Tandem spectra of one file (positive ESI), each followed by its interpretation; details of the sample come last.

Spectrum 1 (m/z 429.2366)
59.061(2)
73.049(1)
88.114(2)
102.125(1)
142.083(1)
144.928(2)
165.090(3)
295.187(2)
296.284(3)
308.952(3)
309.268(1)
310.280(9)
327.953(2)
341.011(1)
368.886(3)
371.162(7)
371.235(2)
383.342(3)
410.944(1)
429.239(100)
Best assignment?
No annotation. tR 728 s.

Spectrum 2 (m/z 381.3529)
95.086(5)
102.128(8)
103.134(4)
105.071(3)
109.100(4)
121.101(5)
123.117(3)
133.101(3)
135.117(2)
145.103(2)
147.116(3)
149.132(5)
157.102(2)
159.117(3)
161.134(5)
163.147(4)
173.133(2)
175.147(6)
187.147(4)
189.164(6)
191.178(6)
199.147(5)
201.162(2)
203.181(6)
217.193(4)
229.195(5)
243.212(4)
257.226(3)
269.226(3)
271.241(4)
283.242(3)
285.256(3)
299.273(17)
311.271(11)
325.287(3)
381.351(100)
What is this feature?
Fragment formulas: 299.273 C22H35+, 229.195 C17H25+, 191.178 C14H23+, 189.164 C14H21+, 175.147 C13H19+, 149.132 C11H17+. Composition C28H45+; not identified further. Confidence 0.98. tR 710 s.

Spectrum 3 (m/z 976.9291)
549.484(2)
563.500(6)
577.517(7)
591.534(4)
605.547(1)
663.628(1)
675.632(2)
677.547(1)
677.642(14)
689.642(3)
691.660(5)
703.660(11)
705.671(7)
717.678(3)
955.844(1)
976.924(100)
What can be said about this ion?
triacylglycerol; TG 59:1; C62H118O6; [M+NH4]+. Only the total of carbons and double bonds is known. tR 704 s.

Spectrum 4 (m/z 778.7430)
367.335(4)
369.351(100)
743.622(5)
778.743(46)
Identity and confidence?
Assigned ions: 369.351 C27H45+, 367.335 C27H43+. Composition C53H96NO2+; not identified further. Likely class: Steroids and steroid derivatives. Confidence 0.96. tR 719 s.

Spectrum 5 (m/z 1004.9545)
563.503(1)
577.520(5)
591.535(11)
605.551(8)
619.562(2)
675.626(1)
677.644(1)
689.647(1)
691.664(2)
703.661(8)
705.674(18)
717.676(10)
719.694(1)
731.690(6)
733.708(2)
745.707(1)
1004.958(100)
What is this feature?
Fragment formulas: 705.674 C46H89O4+, 591.535 C38H71O4+. triacylglycerol; TG 61:1; C64H122O6; [M+NH4]+. tR 719 s.

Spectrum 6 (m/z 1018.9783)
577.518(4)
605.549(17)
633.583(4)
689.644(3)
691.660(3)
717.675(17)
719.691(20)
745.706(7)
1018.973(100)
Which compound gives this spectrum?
Main product ions: 745.706 C49H93O4+, 719.691 C47H91O4+, 717.675 C47H89O4+, 633.583 C41H77O4+, 605.549 C39H73O4+, 577.518 C37H69O4+. Level 3: TG 62:1 | C65H124O6 | [M+NH4]+. Only the total of carbons and double bonds is known. tR 729 s.

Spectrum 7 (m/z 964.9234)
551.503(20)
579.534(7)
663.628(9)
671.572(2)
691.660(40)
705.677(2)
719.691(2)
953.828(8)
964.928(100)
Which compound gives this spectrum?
Main product ions: 691.660 C45H87O4+, 663.628 C43H83O4+, 551.503 C35H67O4+. Lipid: TG 58:0 (C61H118O6, [M+NH4]+). tR 710 s.

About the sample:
Organism: Homo sapiens
Medium: delipidated serum DMEM
Strain: Huh7 Lok cell line
Treatment: oleic acid
Genotype: empty vector
Time: 24 h
Material: cells
Method: QTOF positive mode
Dose: 200 uM
Study: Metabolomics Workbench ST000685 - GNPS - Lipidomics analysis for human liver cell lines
